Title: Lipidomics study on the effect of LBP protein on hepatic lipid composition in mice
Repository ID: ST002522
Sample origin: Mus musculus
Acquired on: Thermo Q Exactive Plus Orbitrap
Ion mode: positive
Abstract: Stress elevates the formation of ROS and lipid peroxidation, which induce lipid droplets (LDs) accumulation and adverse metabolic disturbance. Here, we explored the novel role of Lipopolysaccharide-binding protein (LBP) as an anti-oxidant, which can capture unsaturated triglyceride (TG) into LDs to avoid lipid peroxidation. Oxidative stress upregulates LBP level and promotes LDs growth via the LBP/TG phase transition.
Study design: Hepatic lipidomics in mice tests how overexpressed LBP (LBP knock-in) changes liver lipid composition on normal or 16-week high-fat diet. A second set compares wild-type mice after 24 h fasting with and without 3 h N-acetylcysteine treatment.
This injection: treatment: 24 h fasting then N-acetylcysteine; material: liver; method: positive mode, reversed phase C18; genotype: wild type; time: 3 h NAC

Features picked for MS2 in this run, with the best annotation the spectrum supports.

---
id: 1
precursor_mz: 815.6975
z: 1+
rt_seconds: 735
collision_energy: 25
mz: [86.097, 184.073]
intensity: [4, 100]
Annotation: Likely formula C47H95N2O6P ([M+H]+, ion C47H96N2O6P+). Class: Sphingolipids. Estimated probability 0.95.
Assigned peaks: 184.073 C5H15NO4P+

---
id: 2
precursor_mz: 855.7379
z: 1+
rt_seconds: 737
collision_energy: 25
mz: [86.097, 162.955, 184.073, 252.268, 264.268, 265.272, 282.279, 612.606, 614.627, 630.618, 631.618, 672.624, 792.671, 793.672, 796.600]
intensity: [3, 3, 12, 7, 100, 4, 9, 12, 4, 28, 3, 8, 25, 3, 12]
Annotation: Likely formula C50H95NO8 ([M+NH4]+, ion C50H99N2O8+). Estimated probability 0.91.
Assigned peaks: 792.671 C48H90NO7+ (loss of C2H9NO); 630.618 C42H80NO2+; 282.279 C18H36NO+; 264.268 C18H34N+; 252.268 C17H34N+; 184.073 C9H12O4+•

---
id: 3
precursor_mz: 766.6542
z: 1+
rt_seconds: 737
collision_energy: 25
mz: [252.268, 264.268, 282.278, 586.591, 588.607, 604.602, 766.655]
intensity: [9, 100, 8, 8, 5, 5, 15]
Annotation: Likely formula C46H89NO8 ([M+H-H2O]+, ion C46H88NO7+). Estimated probability 0.99.
Assigned peaks: 766.655 C46H88NO7+ (precursor); 604.602 C40H78NO2+; 588.607 C40H78NO+; 586.591 C40H76NO+; 282.278 C18H36NO+; 264.268 C18H34N+; 252.268 C17H34N+

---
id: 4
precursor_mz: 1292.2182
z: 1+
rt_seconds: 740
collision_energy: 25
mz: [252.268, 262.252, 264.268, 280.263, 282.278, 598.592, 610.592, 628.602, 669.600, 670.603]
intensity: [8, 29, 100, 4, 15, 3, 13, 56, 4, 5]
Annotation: The ion is C84H159N2O6+. Another ion of the same compound would help confirm this. Estimated probability 0.96.
Assigned peaks: 282.278 C18H36NO+; 280.263 C18H34NO+; 264.268 C18H34N+; 262.252 C18H32N+; 252.268 C17H34N+

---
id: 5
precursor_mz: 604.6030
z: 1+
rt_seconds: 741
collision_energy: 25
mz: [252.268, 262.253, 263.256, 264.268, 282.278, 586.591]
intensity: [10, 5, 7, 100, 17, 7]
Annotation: The ion is C40H78NO2+. Estimated probability 1.00.
Assigned peaks: 586.591 C40H76NO+ (loss of H2O); 282.278 C18H36NO+; 264.268 C18H34N+; 262.253 C18H32N+; 252.268 C17H34N+

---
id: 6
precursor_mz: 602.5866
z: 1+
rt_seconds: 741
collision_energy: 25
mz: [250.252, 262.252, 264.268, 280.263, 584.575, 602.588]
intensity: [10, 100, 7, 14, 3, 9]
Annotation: The ion is C40H76NO2+. Estimated probability 1.00.
Assigned peaks: 602.588 C40H76NO2+ (precursor); 280.263 C18H34NO+; 262.252 C18H32N+; 250.252 C17H32N+

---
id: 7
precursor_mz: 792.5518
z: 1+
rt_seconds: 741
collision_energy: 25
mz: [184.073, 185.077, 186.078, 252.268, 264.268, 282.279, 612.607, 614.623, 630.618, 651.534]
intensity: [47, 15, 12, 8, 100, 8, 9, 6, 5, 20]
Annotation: The ion is C45H79NO8P+. Estimated probability 0.97.
Assigned peaks: 612.607 C42H78NO+; 282.279 C18H36NO+; 264.268 C18H34N+; 252.268 C17H34N+; 184.073 C5H15NO4P+

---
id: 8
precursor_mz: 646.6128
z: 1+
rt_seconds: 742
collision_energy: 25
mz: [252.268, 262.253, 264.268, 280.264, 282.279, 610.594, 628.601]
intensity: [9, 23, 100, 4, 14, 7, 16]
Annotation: Cer 18:1;O2/24:2, C42H79NO3, [M+H]+; ceramide by its class-specific fragments.
Assigned peaks: 628.601 C42H78NO2+ (loss of H2O); 610.594 C42H76NO+ (loss of 2 H2O); 282.279 C18H36NO+; 264.268 C18H34N+; 262.253 C18H32N+; 252.268 C17H34N+

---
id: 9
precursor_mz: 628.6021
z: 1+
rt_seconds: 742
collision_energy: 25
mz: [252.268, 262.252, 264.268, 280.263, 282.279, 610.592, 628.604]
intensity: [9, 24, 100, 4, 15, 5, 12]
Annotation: The ion is C42H78NO2+. Estimated probability 0.99.
Assigned peaks: 628.604 C42H78NO2+ (precursor); 610.592 C42H76NO+ (loss of H2O); 282.279 C18H36NO+; 264.268 C18H34N+; 262.252 C18H32N+; 252.268 C17H34N+

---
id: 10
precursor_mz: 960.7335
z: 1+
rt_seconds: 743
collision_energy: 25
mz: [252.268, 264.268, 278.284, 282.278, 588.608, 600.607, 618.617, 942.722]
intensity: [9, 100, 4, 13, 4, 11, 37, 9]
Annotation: Likely formula C53H101NO13 ([M+H]+, ion C53H102NO13+). Class: Sphingolipids. Estimated probability 1.00.
Assigned peaks: 942.722 C53H100NO12+ (loss of H2O); 618.617 C41H80NO2+; 600.607 C41H78NO+; 282.278 C18H36NO+; 278.284 C19H36N+; 264.268 C18H34N+; 252.268 C17H34N+

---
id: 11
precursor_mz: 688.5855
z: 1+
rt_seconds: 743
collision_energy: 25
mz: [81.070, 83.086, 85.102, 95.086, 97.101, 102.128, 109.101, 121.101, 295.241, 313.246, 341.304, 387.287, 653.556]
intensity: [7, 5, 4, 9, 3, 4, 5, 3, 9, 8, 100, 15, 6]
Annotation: DG 18:0_22:5, C43H74O5, [M+NH4]+; diacylglycerol by its class-specific fragments.
Assigned peaks: 295.241 C22H31+; 109.101 C8H13+; 102.128 C6H16N+; 95.086 C7H11+; 85.102 C6H13+; 83.086 C6H11+; 81.070 C6H9+

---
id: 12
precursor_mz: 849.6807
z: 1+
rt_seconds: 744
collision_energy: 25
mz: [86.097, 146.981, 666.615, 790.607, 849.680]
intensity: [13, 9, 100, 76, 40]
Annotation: [M+Na]+ of SM 43:2;O2, C48H95N2O6P. Estimated probability 0.97.
Assigned peaks: 849.680 C48H95N2NaO6P+ (precursor); 790.607 C45H86NNaO6P+ (loss of C3H9N); 146.981 C2H5NaO4P+; 86.097 C5H12N+
